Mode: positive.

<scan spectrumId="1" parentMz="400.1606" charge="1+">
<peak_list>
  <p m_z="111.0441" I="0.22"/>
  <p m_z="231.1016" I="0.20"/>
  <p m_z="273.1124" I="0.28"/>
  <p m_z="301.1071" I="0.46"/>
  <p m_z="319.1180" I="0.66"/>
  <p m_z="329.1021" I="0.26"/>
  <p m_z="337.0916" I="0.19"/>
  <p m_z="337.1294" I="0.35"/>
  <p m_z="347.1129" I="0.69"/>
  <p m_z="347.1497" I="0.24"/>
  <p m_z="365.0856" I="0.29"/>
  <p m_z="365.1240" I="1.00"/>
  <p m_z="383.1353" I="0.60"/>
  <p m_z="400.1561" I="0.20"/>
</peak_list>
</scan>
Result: Likely formula C18H22O9 ([M+NH4]+, ion C18H26NO9+). Eluted at 3.3 min.
Annotated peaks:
- 400.1561: C18H26NO9+ precursor
- 365.1240: C18H21O8+ loss of H2O + NH3
- 347.1129: C18H19O7+ loss of 2 H2O + NH3
- 337.1294: C17H21O7+ loss of CH5NO2
- 337.0916: C16H17O8+ loss of C2H9NO
- 329.1021: C18H17O6+ loss of H9NO3
- 319.1180: C17H19O6+ loss of CH7NO3
- 301.1071: C17H17O5+ loss of CH9NO4
- 273.1124: C16H17O4+
- 231.1016: C14H15O3+
- 111.0441: C6H7O2+

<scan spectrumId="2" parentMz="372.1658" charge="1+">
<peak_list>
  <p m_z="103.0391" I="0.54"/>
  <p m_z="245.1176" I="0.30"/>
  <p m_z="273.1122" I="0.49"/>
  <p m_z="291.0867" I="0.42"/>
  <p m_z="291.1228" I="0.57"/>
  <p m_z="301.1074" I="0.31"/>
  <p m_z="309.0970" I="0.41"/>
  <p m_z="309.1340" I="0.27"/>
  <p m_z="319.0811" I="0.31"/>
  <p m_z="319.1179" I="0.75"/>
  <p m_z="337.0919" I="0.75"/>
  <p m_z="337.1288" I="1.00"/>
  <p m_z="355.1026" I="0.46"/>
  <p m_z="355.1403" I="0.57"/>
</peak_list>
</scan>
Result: Likely formula C17H22O8 ([M+NH4]+, ion C17H26NO8+). Eluted at 3.3 min.
Annotated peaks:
- 337.1288: C17H21O7+ loss of H2O + NH3
- 319.1179: C17H19O6+ loss of 2 H2O + NH3
- 309.1340: C16H21O6+ loss of CH5NO2
- 309.0970: C15H17O7+ loss of C2H9NO
- 301.1074: C17H17O5+ loss of H9NO3
- 291.1228: C16H19O5+ loss of CH7NO3
- 291.0867: C15H15O6+ loss of C2H11NO2
- 273.1122: C16H17O4+ loss of CH9NO4
- 245.1176: C15H17O3+
- 103.0391: C4H7O3+

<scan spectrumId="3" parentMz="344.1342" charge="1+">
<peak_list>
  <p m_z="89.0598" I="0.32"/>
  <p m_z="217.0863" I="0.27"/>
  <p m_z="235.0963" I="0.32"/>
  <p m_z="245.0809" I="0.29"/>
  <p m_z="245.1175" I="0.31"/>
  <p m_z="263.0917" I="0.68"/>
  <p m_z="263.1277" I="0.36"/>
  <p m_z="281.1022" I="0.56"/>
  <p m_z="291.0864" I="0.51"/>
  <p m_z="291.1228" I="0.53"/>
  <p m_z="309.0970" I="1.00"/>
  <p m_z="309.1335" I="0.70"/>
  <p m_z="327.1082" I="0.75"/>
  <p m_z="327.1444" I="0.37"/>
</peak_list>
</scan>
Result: Ion formula C15H22NO8+; adduct and structure open. Eluted at 3.3 min.
Annotated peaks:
- 327.1082: C15H19O8+ loss of NH3
- 309.0970: C15H17O7+ loss of H2O + NH3
- 291.0864: C15H15O6+ loss of 2 H2O + NH3
- 281.1022: C14H17O6+ loss of CH5NO2
- 263.0917: C14H15O5+ loss of CH7NO3
- 245.0809: C14H13O4+ loss of CH9NO4
- 235.0963: C13H15O4+
- 217.0863: C13H13O3+
- 89.0598: C4H9O2+

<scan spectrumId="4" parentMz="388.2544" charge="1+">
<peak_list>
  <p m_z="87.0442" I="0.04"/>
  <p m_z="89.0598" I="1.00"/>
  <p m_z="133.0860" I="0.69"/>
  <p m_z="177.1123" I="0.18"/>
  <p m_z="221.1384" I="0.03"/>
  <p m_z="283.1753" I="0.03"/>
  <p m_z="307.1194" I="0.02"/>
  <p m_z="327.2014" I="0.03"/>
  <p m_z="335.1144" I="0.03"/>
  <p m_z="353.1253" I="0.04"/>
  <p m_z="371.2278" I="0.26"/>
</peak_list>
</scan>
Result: C16H34O9, seen as [M+NH4]+; assigned to Octaethylene glycol, OCCOCCOCCOCCOCCOCCOCCOCCO. Likely class: Organooxygen compounds. Eluted at 3.3 min.
Annotated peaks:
- 371.2278: C16H35O9+ loss of NH3
- 177.1123: C8H17O4+
- 133.0860: C6H13O3+
- 89.0598: C4H9O2+
- 87.0442: C4H7O2+
Structure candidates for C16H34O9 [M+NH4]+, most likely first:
- Octaethylene glycol, OCCOCCOCCOCCOCCOCCOCCOCCO: 91%
- other: 9%

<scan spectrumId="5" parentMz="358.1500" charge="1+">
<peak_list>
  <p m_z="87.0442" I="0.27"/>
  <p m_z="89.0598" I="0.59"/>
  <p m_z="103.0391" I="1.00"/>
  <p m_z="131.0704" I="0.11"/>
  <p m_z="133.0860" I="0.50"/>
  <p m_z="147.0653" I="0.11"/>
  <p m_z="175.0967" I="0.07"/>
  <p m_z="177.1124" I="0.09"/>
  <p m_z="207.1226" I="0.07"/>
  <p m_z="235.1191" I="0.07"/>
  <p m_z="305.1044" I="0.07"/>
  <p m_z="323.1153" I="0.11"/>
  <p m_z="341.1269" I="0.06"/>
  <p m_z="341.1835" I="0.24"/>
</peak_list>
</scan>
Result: Likely formula C16H20O8 ([M+NH4]+, ion C16H24NO8+). Eluted at 3.3 min.
Annotated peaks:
- 207.1226: C9H19O5+
- 177.1124: C8H17O4+
- 175.0967: C8H15O4+
- 147.0653: C6H11O4+
- 133.0860: C6H13O3+
- 131.0704: C6H11O3+
- 103.0391: C4H7O3+
- 89.0598: C4H9O2+
- 87.0442: C4H7O2+

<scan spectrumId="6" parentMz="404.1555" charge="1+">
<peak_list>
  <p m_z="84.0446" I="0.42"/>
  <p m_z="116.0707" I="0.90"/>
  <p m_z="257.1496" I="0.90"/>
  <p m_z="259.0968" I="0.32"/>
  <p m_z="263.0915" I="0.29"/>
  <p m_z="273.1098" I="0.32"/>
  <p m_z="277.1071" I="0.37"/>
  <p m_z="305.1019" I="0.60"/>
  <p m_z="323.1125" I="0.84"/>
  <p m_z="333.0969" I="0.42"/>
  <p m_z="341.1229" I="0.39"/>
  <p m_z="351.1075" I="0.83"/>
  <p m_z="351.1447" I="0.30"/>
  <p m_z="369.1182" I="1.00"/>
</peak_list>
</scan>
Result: Ion formula C17H26NO10+; adduct and structure open. Eluted at 3.3 min.
Annotated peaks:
- 369.1182: C17H21O9+ loss of H2O + NH3
- 351.1075: C17H19O8+ loss of 2 H2O + NH3
- 341.1229: C16H21O8+ loss of CH5NO2
- 333.0969: C17H17O7+ loss of H9NO3
- 323.1125: C16H19O7+ loss of CH7NO3
- 305.1019: C16H17O6+ loss of CH9NO4
- 277.1071: C15H17O5+
- 263.0915: C14H15O5+
- 259.0968: C15H15O4+

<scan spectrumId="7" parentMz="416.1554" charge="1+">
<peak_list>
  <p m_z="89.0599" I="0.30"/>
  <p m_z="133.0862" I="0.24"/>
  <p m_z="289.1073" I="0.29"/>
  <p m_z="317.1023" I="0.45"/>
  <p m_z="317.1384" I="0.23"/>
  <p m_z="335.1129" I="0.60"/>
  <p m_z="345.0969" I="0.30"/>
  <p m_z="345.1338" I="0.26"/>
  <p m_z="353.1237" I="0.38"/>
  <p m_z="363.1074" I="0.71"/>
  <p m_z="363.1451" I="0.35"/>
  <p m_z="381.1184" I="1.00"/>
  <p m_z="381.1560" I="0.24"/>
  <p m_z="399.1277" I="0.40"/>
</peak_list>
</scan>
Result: Likely formula C18H22O10 ([M+NH4]+, ion C18H26NO10+). Eluted at 3.2 min.
Annotated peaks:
- 381.1184: C18H21O9+ loss of H2O + NH3
- 363.1074: C18H19O8+ loss of 2 H2O + NH3
- 353.1237: C17H21O8+ loss of CH5NO2
- 345.0969: C18H17O7+ loss of H9NO3
- 335.1129: C17H19O7+ loss of CH7NO3
- 317.1023: C17H17O6+ loss of CH9NO4
- 289.1073: C16H17O5+
- 133.0862: C6H13O3+
- 89.0599: C4H9O2+

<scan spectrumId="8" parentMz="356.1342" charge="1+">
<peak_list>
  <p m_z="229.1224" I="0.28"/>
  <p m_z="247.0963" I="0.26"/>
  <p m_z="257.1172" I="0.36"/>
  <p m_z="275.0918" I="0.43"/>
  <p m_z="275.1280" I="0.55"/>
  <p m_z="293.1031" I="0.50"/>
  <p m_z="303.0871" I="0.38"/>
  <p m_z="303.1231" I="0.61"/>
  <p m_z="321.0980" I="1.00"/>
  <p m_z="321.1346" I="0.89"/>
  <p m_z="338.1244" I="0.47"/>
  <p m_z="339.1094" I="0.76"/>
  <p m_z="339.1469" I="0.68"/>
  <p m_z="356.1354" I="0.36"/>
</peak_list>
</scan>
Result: Ion formula C16H22NO8+; adduct and structure open. Eluted at 3.3 min.
Annotated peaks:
- 356.1354: C16H22NO8+ precursor
- 338.1244: C16H20NO7+ loss of H2O
- 321.0980: C16H17O7+ loss of H2O + NH3
- 303.0871: C16H15O6+ loss of 2 H2O + NH3
- 293.1031: C15H17O6+ loss of CH5NO2
- 275.0918: C15H15O5+ loss of CH7NO3
- 247.0963: C14H15O4+
- 229.1224: C15H17O2+

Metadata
Source given for the study: Ocean Environmental Samples
Instrument: Q Exactive
Method: Q Exactive
Dataset: 220420 EcoHABMBARI0421 EnvMetabOrbi
